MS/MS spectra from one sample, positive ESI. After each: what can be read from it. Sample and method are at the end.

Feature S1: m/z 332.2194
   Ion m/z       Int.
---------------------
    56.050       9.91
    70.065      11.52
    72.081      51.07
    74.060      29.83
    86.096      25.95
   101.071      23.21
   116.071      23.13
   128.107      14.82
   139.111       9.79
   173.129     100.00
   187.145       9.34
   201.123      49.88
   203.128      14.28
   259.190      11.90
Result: Likely formula C15H29N3O5 ([M+H]+, ion C15H30N3O5+). tR 3.8 min.
Fragment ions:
  56.050: C3H6N+
  70.065: C4H8N+
  72.081: C4H10N+
  74.060: C3H8NO+
  86.096: C5H12N+
  101.071: C4H9N2O+
  116.071: C5H10NO2+
  128.107: C7H14NO+
  139.111: C9H15O+
  173.129: C8H17N2O2+
  187.145: C9H19N2O2+
  201.123: C9H17N2O3+
  259.190: C14H27O4+
Possible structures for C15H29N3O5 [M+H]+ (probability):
  0.21 Thr-Val-Ile, CCC(C)C(NC(=O)C(NC(=O)C(N)C(C)O)C(C)C)C(=O)O
  0.17 Thr-Val-Leu, CC(C)CC(NC(=O)C(NC(=O)C(N)C(C)O)C(C)C)C(=O)O
  0.62 other

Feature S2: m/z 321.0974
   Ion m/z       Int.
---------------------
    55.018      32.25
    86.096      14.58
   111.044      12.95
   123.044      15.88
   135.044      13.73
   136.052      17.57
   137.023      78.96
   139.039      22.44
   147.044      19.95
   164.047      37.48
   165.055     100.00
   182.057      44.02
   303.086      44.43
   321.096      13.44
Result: Ion C16H17O7+; neutral C16H16O7, RDBE 9; structure open. tR 3.7 min.
Fragment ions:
  55.018: C3H3O+
  111.044: C6H7O2+
  123.044: C7H7O2+
  135.044: C8H7O2+
  136.052: C8H8O2+•
  137.023: C7H5O3+
  139.039: C7H7O3+
  147.044: C9H7O2+
  164.047: C9H8O3+•
  165.055: C9H9O3+
  182.057: C9H10O4+•
  303.086: C16H15O6+
  321.096: precursor

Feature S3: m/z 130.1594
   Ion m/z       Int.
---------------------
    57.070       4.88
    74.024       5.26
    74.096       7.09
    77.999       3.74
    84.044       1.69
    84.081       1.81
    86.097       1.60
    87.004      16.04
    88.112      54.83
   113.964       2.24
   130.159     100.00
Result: Composition C8H20N+; not identified further. Class: Organonitrogen compounds. tR 4.0 min.
Fragment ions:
  57.070: C4H9+
  74.096: C4H12N+
  88.112: C5H14N+
  130.159: precursor

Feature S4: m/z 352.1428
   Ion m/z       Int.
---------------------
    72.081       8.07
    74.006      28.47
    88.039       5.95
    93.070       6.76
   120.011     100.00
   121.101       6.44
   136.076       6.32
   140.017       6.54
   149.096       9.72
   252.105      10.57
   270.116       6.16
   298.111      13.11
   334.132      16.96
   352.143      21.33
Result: Likely formula C14H25NO7S ([M+H]+, ion C14H26NO7S+). Class: Carboxylic acids and derivatives. tR 3.9 min.
Fragment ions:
  72.081: C4H10N+
  74.006: C2H4NS+
  88.039: C3H6NO2+
  93.070: C7H9+
  120.011: C3H6NO2S+
  121.101: C9H13+
  136.076: C8H10NO+
  140.017: C6H6NOS+
  149.096: C10H13O+
  252.105: C13H18NO2S+
  270.116: C13H20NO3S+
  298.111: C14H20NO4S+
  334.132: C14H24NO6S+
  352.143: precursor
Possible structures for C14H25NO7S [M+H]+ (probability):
  0.08 NC(CSC(CCCCCCCC(=O)O)C(O)C(=O)O)C(=O)O (in silico)
  0.03 NC(CSC(C(=O)O)C(O)CCCCCCCC(=O)O)C(=O)O (in silico)
  0.89 other

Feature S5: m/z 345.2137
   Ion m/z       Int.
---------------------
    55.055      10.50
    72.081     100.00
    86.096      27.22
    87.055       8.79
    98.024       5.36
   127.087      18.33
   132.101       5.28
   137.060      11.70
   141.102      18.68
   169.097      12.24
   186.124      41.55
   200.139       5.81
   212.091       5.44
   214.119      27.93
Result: Likely formula C15H28N4O5 ([M+H]+, ion C15H29N4O5+). tR 3.8 min.
Fragment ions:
  55.055: C4H7+
  72.081: C4H10N+
  86.096: C5H12N+
  87.055: C3H7N2O+
  98.024: C4H4NO2+
  127.087: C6H11N2O+
  132.101: C6H14NO2+
  137.060: C8H9O2+
  141.102: C7H13N2O+
  169.097: C8H13N2O2+
  186.124: C8H16N3O2+
  200.139: C9H18N3O2+
  212.091: C10H14NO4+
  214.119: C9H16N3O3+
Possible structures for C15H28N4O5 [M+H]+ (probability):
  0.11 Asn-Val-Ile, CCC(C)C(NC(=O)C(NC(=O)C(N)CC(N)=O)C(C)C)C(=O)O
  0.05 Asn-Val-Leu, CC(C)CC(NC(=O)C(NC(=O)C(N)CC(N)=O)C(C)C)C(=O)O
  0.84 other

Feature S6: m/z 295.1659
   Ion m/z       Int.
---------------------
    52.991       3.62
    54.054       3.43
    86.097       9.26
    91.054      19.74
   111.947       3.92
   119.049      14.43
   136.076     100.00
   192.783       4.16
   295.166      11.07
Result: [M+H]+ of C15H22N2O4: H-Tyr-Leu-OH, CC(C)CC(NC(=O)C(N)Cc1ccc(O)cc1)C(=O)O, or an isomer much like it. Class: Carboxylic acids and derivatives. tR 3.7 min.
Fragment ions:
  86.097: C5H12N+
  91.054: C7H7+
  119.049: C8H7O+
  136.076: C8H10NO+
  295.166: precursor
Possible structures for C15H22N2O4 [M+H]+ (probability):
  0.40 H-Tyr-Leu-OH, CC(C)CC(NC(=O)C(N)Cc1ccc(O)cc1)C(=O)O
  0.09 H-Tyr-Ile-OH, CCC(C)C(NC(=O)C(N)Cc1ccc(O)cc1)C(=O)O
  0.51 other

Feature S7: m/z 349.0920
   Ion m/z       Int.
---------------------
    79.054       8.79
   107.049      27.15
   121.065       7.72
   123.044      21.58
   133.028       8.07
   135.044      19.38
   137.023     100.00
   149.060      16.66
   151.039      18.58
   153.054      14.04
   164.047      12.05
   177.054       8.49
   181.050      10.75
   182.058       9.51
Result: Likely formula C17H16O8 ([M+H]+, ion C17H17O8+). tR 4.1 min.
Fragment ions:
  79.054: C6H7+
  107.049: C7H7O+
  121.065: C8H9O+
  123.044: C7H7O2+
  133.028: C8H5O2+
  135.044: C8H7O2+
  137.023: C7H5O3+
  149.060: C9H9O2+
  151.039: C8H7O3+
  153.054: C8H9O3+
  164.047: C9H8O3+•
  177.054: C10H9O3+
  181.050: C9H9O4+
Possible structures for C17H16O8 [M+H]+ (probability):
  0.10 COc1cc(C(=O)O)ccc1OC(CO)C(=O)c1ccc(O)c(O)c1 (in silico)
  0.05 crassifogenin C, O=C(c1ccc(O)c(O)c1)C(O)CC1(c2ccc(O)c(O)c2)OC1O
  0.85 other

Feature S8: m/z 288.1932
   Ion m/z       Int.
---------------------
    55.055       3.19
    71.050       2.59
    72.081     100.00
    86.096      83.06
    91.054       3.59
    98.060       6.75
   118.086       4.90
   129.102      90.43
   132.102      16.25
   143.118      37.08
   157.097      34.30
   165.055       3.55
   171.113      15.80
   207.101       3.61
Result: Likely formula C13H25N3O4 ([M+H]+, ion C13H26N3O4+). Class: Carboxylic acids and derivatives. tR 3.7 min.
Fragment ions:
  72.081: C4H10N+
  86.096: C5H12N+
  98.060: C5H8NO+
  118.086: C5H12NO2+
  129.102: C6H13N2O+
  132.102: C6H14NO2+
  143.118: C7H15N2O+
  157.097: C7H13N2O2+
  171.113: C8H15N2O2+
Possible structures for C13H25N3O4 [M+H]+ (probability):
  0.32 Gly-Val-Leu, CC(C)CC(NC(=O)C(NC(=O)CN)C(C)C)C(=O)O
  0.07 Gly-Val-Ile, CCC(C)C(NC(=O)C(NC(=O)CN)C(C)C)C(=O)O
  0.61 other

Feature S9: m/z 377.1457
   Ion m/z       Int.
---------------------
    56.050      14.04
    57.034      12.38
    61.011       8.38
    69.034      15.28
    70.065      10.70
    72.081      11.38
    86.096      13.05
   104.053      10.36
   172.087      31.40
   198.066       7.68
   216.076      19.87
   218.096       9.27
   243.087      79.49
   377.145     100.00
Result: [M+H]+ of C17H20N4O6. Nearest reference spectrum Riboflavin, Cc1cc2nc3c(=O)[nH]c(=O)nc-3n(CC(O)C(O)C(O)CO)c2cc1C; the fit is partial, so an isomer is as likely. Class: Organoheterocyclic compounds / Pteridines and derivatives. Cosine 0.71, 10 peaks. tR 3.8 min.
Fragment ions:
  57.034: C3H5O+
  69.034: C4H5O+
  172.087: C10H10N3+
  198.066: C11H8N3O+
  216.076: C11H10N3O2+
  243.087: C12H11N4O2+
  377.145: precursor

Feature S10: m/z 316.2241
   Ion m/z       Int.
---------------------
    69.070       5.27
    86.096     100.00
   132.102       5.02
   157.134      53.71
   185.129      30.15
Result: Likely formula C15H29N3O4 ([M+H]+, ion C15H30N3O4+). tR 4.1 min.
Fragment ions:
  69.070: C5H9+
  86.096: C5H12N+
  132.102: C6H14NO2+
  157.134: C8H17N2O+
  185.129: C9H17N2O2+
Possible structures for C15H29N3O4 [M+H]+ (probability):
  0.08 Ala-Ile-Ile, CCC(C)C(NC(=O)C(NC(=O)C(C)N)C(C)CC)C(=O)O
  0.06 Ala-Ile-Leu, CCC(C)C(NC(=O)C(C)N)C(=O)NC(CC(C)C)C(=O)O
  0.05 Ala-Leu-Ile, CCC(C)C(NC(=O)C(CC(C)C)NC(=O)C(C)N)C(=O)O
  0.03 Ala-Leu-Leu, CC(C)CC(NC(=O)C(CC(C)C)NC(=O)C(C)N)C(=O)O
  0.78 other

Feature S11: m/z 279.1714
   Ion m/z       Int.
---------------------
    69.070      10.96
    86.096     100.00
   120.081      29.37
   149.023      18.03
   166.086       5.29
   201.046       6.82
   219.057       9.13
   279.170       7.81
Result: Likely formula C15H22N2O3 ([M+H]+, ion C15H23N2O3+). Class: Carboxylic acids and derivatives. tR 4.0 min.
Fragment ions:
  69.070: C5H9+
  86.096: C5H12N+
  120.081: C8H10N+
  149.023: C8H5O3+
  166.086: C9H12NO2+
  279.170: precursor
Possible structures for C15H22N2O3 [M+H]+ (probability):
  0.17 H-Ile-Phe, CCC(C)C(N)C(=O)NC(Cc1ccccc1)C(=O)O
  0.06 H-Leu-Phe-OH, CC(C)CC(N)C(=O)NC(Cc1ccccc1)C(=O)O
  0.77 other

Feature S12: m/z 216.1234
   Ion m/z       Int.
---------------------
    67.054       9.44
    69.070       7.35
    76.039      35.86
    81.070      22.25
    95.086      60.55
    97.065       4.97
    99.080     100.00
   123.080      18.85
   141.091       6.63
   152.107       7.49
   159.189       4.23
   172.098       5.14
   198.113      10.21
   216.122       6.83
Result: Composition C10H18NO4+; not identified further. Class: Carboxylic acids and derivatives. tR 3.7 min.
Fragment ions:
  67.054: C5H7+
  69.070: C5H9+
  76.039: C2H6NO2+
  81.070: C6H9+
  95.086: C7H11+
  97.065: C6H9O+
  99.080: C6H11O+
  123.080: C8H11O+
  141.091: C8H13O2+
  152.107: C9H14NO+
  172.098: C8H14NO3+
  198.113: C10H16NO3+
  216.122: precursor

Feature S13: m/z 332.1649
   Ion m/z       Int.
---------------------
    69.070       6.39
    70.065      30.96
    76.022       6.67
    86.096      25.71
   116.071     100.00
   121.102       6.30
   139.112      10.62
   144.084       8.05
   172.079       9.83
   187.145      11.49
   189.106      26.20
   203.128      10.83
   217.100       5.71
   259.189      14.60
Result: Likely formula C14H25N3O4S ([M+H]+, ion C14H26N3O4S+). Class: Carboxylic acids and derivatives. tR 3.6 min.
Fragment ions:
  69.070: C5H9+
  70.065: C4H8N+
  76.022: C2H6NS+
  86.096: C5H12N+
  116.071: C5H10NO2+
  121.102: C9H13+
  139.112: C9H15O+
  144.084: C7H14NS+
  172.079: C8H14NOS+
  187.145: C9H19N2O2+
  189.106: C8H17N2OS+
  203.128: C10H19O4+
  217.100: C9H17N2O2S+
Possible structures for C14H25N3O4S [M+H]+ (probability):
  0.27 Cys-Ile-Pro, CCC(C)C(NC(=O)C(N)CS)C(=O)N1CCCC1C(=O)O
  0.73 other

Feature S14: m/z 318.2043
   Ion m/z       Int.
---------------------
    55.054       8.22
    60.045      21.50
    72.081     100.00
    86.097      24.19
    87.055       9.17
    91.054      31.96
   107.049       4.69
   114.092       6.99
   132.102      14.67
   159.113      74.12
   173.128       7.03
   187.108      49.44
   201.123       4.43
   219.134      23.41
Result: Likely formula C14H27N3O5 ([M+H]+, ion C14H28N3O5+). Class: Carboxylic acids and derivatives. tR 3.8 min.
Fragment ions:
  55.054: C4H7+
  60.045: C2H6NO+
  72.081: C4H10N+
  86.097: C5H12N+
  87.055: C3H7N2O+
  91.054: C7H7+
  107.049: C7H7O+
  114.092: C6H12NO+
  132.102: C6H14NO2+
  159.113: C7H15N2O2+
  173.128: C8H17N2O2+
  187.108: C8H15N2O3+
  201.123: C9H17N2O3+
  219.134: C9H19N2O4+
Possible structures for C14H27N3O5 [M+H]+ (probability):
  0.14 Ser-Val-Leu, CC(C)CC(NC(=O)C(NC(=O)C(N)CO)C(C)C)C(=O)O
  0.12 Ser-Val-Ile, CCC(C)C(NC(=O)C(NC(=O)C(N)CO)C(C)C)C(=O)O
  0.74 other

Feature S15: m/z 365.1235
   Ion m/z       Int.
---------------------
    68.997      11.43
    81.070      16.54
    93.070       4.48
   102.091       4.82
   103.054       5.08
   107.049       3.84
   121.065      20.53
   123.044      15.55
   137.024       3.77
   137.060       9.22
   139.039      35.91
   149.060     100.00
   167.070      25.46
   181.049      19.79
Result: Composition C18H21O8+; not identified further. tR 3.9 min.
Fragment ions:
  68.997: C3HO2+
  81.070: C6H9+
  93.070: C7H9+
  103.054: C8H7+
  121.065: C8H9O+
  123.044: C7H7O2+
  137.060: C8H9O2+
  139.039: C7H7O3+
  149.060: C9H9O2+
  167.070: C9H11O3+
  181.049: C9H9O4+

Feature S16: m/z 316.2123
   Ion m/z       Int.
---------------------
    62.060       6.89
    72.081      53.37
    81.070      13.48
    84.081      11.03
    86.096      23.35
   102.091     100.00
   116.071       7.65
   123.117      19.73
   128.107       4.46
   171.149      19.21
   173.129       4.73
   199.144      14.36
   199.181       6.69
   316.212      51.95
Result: Likely formula C16H29NO5 ([M+H]+, ion C16H30NO5+). Class: Fatty Acyls. tR 3.6 min.
Fragment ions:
  62.060: C2H8NO+
  72.081: C4H10N+
  81.070: C6H9+
  84.081: C5H10N+
  86.096: C5H12N+
  102.091: C5H12NO+
  116.071: C5H10NO2+
  123.117: C9H15+
  128.107: C7H14NO+
  316.212: precursor
Possible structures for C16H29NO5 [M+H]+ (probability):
  0.10 COC(=O)CCC(=O)OCCN1C(C)(C)CC(O)CC1(C)C
  0.04 CC1(C)CC(OC(=O)CCCC(=O)O)CC(C)(C)N1CCO (in silico)
  0.04 COC(=O)CCC(=O)OC1CC(C)(C)N(CCO)C(C)(C)C1 (in silico)
  0.82 other

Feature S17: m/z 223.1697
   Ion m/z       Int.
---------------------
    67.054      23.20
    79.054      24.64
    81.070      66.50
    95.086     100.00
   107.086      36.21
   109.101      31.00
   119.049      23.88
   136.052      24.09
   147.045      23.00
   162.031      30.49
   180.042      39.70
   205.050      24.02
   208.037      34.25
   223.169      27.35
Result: Composition C14H23O2+; not identified further. tR 4.1 min.
Fragment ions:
  67.054: C5H7+
  79.054: C6H7+
  81.070: C6H9+
  95.086: C7H11+
  107.086: C8H11+
  109.101: C8H13+
  119.049: C8H7O+
  223.169: precursor
Possible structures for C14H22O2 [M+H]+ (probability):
  0.25 Rishitin, C=C(C)C1CCC2=C(C1)C(C)C(O)C(O)C2
  0.08 CC1(C)CCCC2(C)C(O)C(C=O)=CCC12
  0.05 [1-ethenyl-2-(3-methylbut-2-enyl)cyclopentyl] acetate, C=CC1(OC(C)=O)CCCC1CC=C(C)C
  0.62 other

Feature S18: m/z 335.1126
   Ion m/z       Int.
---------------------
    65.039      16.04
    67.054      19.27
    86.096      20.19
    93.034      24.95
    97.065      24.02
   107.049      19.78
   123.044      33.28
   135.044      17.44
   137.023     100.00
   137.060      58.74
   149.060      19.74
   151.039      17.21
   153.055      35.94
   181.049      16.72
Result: Formula only (level 4): ion C17H19O7+; adduct uncertain. tR 3.8 min.
Fragment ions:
  65.039: C5H5+
  67.054: C5H7+
  93.034: C6H5O+
  97.065: C6H9O+
  107.049: C7H7O+
  123.044: C7H7O2+
  135.044: C8H7O2+
  137.023: C7H5O3+
  137.060: C8H9O2+
  149.060: C9H9O2+
  151.039: C8H7O3+
  153.055: C8H9O3+
  181.049: C9H9O4+

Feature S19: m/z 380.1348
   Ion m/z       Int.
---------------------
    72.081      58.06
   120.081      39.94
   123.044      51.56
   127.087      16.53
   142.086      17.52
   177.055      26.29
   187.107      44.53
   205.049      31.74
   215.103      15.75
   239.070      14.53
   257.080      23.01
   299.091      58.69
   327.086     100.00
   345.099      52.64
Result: Composition C18H22NO8+; not identified further. tR 4.0 min.
Fragment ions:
  123.044: C7H7O2+
  177.055: C10H9O3+
  205.049: C11H9O4+
  239.070: C15H11O3+
  299.091: C17H15O5+
  327.086: C18H15O6+

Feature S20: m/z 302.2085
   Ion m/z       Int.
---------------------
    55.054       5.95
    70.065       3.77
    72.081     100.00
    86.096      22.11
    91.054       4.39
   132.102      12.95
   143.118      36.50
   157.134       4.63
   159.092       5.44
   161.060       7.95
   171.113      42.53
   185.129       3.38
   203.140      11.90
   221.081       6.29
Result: Likely formula C14H27N3O4 ([M+H]+, ion C14H28N3O4+). tR 3.9 min.
Fragment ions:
  55.054: C4H7+
  72.081: C4H10N+
  86.096: C5H12N+
  91.054: C7H7+
  132.102: C6H14NO2+
  143.118: C7H15N2O+
  157.134: C8H17N2O+
  159.092: C10H11N2+
  161.060: C10H9O2+
  171.113: C8H15N2O2+
  203.140: C9H19N2O3+
Possible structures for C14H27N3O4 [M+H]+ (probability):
  0.17 Ala-Val-Ile, CCC(C)C(NC(=O)C(NC(=O)C(C)N)C(C)C)C(=O)O
  0.12 Ala-Val-Leu, CC(C)CC(NC(=O)C(NC(=O)C(C)N)C(C)C)C(=O)O
  0.71 other

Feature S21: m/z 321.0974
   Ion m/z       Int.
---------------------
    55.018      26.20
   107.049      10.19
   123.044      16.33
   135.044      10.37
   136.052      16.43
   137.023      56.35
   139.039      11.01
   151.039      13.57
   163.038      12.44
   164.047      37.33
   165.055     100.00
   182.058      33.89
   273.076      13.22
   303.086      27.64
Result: Likely formula C16H16O7 ([M+H]+, ion C16H17O7+). tR 3.6 min.
Fragment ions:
  55.018: C3H3O+
  107.049: C7H7O+
  123.044: C7H7O2+
  135.044: C8H7O2+
  136.052: C8H8O2+•
  137.023: C7H5O3+
  139.039: C7H7O3+
  151.039: C8H7O3+
  163.038: C9H7O3+
  164.047: C9H8O3+•
  165.055: C9H9O3+
  182.058: C9H10O4+•
  273.076: C15H13O5+
  303.086: C16H15O6+

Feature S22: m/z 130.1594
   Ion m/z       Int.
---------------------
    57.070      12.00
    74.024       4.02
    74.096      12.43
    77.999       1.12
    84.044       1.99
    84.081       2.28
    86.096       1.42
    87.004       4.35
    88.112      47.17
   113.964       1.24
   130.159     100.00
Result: Composition C8H20N+; not identified further. Class: Organonitrogen compounds. tR 3.7 min.
Fragment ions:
  57.070: C4H9+
  74.096: C4H12N+
  88.112: C5H14N+
  130.159: precursor

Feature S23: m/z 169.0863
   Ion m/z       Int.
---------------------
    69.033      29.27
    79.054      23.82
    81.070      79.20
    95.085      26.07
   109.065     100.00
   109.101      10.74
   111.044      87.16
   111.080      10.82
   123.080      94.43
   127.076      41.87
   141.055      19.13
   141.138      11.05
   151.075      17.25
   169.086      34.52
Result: Composition C9H13O3+; not identified further. tR 4.0 min.
Fragment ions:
  69.033: C4H5O+
  79.054: C6H7+
  81.070: C6H9+
  95.085: C7H11+
  109.065: C7H9O+
  111.044: C6H7O2+
  111.080: C7H11O+
  123.080: C8H11O+
  127.076: C7H11O2+
  141.055: C7H9O3+
  151.075: C9H11O2+
  169.086: precursor

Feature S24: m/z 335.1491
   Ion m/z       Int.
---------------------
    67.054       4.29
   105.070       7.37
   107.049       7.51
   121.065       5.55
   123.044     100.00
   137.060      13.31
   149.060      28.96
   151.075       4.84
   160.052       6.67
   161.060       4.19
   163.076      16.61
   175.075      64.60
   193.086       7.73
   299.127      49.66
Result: Likely formula C18H22O6 ([M+H]+, ion C18H23O6+). tR 3.6 min.
Fragment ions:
  67.054: C5H7+
  105.070: C8H9+
  107.049: C7H7O+
  121.065: C8H9O+
  123.044: C7H7O2+
  137.060: C8H9O2+
  149.060: C9H9O2+
  151.075: C9H11O2+
  161.060: C10H9O2+
  163.076: C10H11O2+
  175.075: C11H11O2+
  193.086: C11H13O3+
  299.127: C18H19O4+

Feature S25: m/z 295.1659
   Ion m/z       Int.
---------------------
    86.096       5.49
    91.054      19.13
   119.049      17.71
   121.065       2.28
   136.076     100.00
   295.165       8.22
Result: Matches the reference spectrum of H-Tyr-Leu-OH. Formula C15H22N2O4, ion [M+H]+, structure c1(O)ccc(CC(N)C(=O)NC(CC(C)C)C(=O)O)cc1. Ambiguous: H-Tyr-Ile-OH (CCC(C)C(NC(=O)C(N)Cc1ccc(O)cc1)C(=O)O) fits too. (Carboxylic acids and derivatives). tR 3.6 min.
Fragment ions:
  86.096: C5H12N+
  91.054: C7H7+
  119.049: C8H7O+
  121.065: C8H9O+
  136.076: C8H10NO+
  295.165: precursor

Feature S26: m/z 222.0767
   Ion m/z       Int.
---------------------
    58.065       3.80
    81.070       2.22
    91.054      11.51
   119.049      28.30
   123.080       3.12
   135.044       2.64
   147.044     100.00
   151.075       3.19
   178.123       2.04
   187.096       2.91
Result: Composition C11H12NO4+; not identified further. tR 3.7 min.
Fragment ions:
  91.054: C7H7+
  119.049: C8H7O+
  147.044: C9H7O2+

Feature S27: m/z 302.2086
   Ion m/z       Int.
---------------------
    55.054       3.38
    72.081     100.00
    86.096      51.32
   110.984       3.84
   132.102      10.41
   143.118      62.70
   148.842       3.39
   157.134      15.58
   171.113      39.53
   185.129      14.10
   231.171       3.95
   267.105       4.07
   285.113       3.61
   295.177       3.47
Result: Likely formula C14H27N3O4 ([M+H]+, ion C14H28N3O4+). tR 3.8 min.
Fragment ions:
  72.081: C4H10N+
  86.096: C5H12N+
  132.102: C6H14NO2+
  143.118: C7H15N2O+
  157.134: C8H17N2O+
  171.113: C8H15N2O2+
  185.129: C9H17N2O2+
Possible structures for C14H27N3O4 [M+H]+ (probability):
  0.17 Ala-Val-Ile, CCC(C)C(NC(=O)C(NC(=O)C(C)N)C(C)C)C(=O)O
  0.12 Ala-Val-Leu, CC(C)CC(NC(=O)C(NC(=O)C(C)N)C(C)C)C(=O)O
  0.71 other

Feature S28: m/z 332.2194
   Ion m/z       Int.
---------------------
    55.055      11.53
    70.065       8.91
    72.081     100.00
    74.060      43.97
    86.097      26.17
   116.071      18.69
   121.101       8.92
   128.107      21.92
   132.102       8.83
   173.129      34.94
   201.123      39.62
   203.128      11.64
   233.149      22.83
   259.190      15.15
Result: Likely formula C15H29N3O5 ([M+H]+, ion C15H30N3O5+). tR 3.9 min.
Fragment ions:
  55.055: C4H7+
  70.065: C4H8N+
  72.081: C4H10N+
  74.060: C3H8NO+
  86.097: C5H12N+
  116.071: C5H10NO2+
  121.101: C9H13+
  128.107: C7H14NO+
  132.102: C6H14NO2+
  173.129: C8H17N2O2+
  201.123: C9H17N2O3+
  233.149: C10H21N2O4+
  259.190: C14H27O4+
Possible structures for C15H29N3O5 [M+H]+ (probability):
  0.21 Thr-Val-Ile, CCC(C)C(NC(=O)C(NC(=O)C(N)C(C)O)C(C)C)C(=O)O
  0.17 Thr-Val-Leu, CC(C)CC(NC(=O)C(NC(=O)C(N)C(C)O)C(C)C)C(=O)O
  0.62 other

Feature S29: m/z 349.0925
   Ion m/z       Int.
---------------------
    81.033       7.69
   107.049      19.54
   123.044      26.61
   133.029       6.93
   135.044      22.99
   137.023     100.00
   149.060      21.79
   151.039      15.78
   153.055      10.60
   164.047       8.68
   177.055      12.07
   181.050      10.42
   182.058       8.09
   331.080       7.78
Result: Likely formula C17H16O8 ([M+H]+, ion C17H17O8+). tR 3.9 min.
Fragment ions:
  81.033: C5H5O+
  107.049: C7H7O+
  123.044: C7H7O2+
  133.029: C8H5O2+
  135.044: C8H7O2+
  137.023: C7H5O3+
  149.060: C9H9O2+
  151.039: C8H7O3+
  153.055: C8H9O3+
  177.055: C10H9O3+
  181.050: C9H9O4+
  331.080: C17H15O7+
Possible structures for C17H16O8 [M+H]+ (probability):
  0.10 COc1cc(C(=O)O)ccc1OC(CO)C(=O)c1ccc(O)c(O)c1 (in silico)
  0.05 crassifogenin C, O=C(c1ccc(O)c(O)c1)C(O)CC1(c2ccc(O)c(O)c2)OC1O
  0.85 other

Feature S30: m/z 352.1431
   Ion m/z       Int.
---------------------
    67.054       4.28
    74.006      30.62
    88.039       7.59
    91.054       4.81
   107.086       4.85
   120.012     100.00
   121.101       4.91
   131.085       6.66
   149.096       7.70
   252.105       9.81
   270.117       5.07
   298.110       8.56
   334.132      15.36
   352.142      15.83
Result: Likely formula C14H25NO7S ([M+H]+, ion C14H26NO7S+). Class: Carboxylic acids and derivatives. tR 3.7 min.
Fragment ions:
  67.054: C5H7+
  74.006: C2H4NS+
  88.039: C3H6NO2+
  91.054: C7H7+
  107.086: C8H11+
  120.012: C3H6NO2S+
  121.101: C9H13+
  131.085: C10H11+
  149.096: C10H13O+
  252.105: C13H18NO2S+
  298.110: C14H20NO4S+
  334.132: C14H24NO6S+
  352.142: precursor
Possible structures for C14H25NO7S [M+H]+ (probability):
  0.08 NC(CSC(CCCCCCCC(=O)O)C(O)C(=O)O)C(=O)O (in silico)
  0.03 NC(CSC(C(=O)O)C(O)CCCCCCCC(=O)O)C(=O)O (in silico)
  0.89 other

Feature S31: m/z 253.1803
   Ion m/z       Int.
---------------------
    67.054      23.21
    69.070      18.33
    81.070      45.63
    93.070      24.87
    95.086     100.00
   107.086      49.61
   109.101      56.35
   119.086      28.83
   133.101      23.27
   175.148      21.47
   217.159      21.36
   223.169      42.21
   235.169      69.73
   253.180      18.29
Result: Likely formula C15H24O3 ([M+H]+, ion C15H25O3+). tR 4.0 min.
Fragment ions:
  67.054: C5H7+
  69.070: C5H9+
  81.070: C6H9+
  93.070: C7H9+
  95.086: C7H11+
  107.086: C8H11+
  109.101: C8H13+
  119.086: C9H11+
  133.101: C10H13+
  175.148: C13H19+
  217.159: C15H21O+
  223.169: C14H23O2+
  235.169: C15H23O2+
  253.180: precursor

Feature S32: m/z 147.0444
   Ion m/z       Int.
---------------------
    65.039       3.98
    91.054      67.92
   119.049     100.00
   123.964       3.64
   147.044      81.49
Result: Composition C9H7O2+; not identified further. Possibly formed in the source. tR 3.6 min.
Fragment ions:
  91.054: C7H7+
  119.049: C8H7O+
  147.044: precursor

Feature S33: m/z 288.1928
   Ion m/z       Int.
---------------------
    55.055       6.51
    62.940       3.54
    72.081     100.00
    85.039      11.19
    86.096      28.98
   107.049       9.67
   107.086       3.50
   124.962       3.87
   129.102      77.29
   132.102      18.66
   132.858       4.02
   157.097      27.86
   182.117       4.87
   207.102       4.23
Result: Likely formula C13H25N3O4 ([M+H]+, ion C13H26N3O4+). Class: Carboxylic acids and derivatives. tR 3.9 min.
Fragment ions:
  55.055: C4H7+
  72.081: C4H10N+
  85.039: C3H5N2O+
  86.096: C5H12N+
  107.049: C7H7O+
  129.102: C6H13N2O+
  132.102: C6H14NO2+
  157.097: C7H13N2O2+
  182.117: C10H16NO2+
Possible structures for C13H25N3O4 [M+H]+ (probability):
  0.32 Gly-Val-Leu, CC(C)CC(NC(=O)C(NC(=O)CN)C(C)C)C(=O)O
  0.07 Gly-Val-Ile, CCC(C)C(NC(=O)C(NC(=O)CN)C(C)C)C(=O)O
  0.61 other

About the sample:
Sample origin: Mus musculus
MS platform: Q Exactive
Study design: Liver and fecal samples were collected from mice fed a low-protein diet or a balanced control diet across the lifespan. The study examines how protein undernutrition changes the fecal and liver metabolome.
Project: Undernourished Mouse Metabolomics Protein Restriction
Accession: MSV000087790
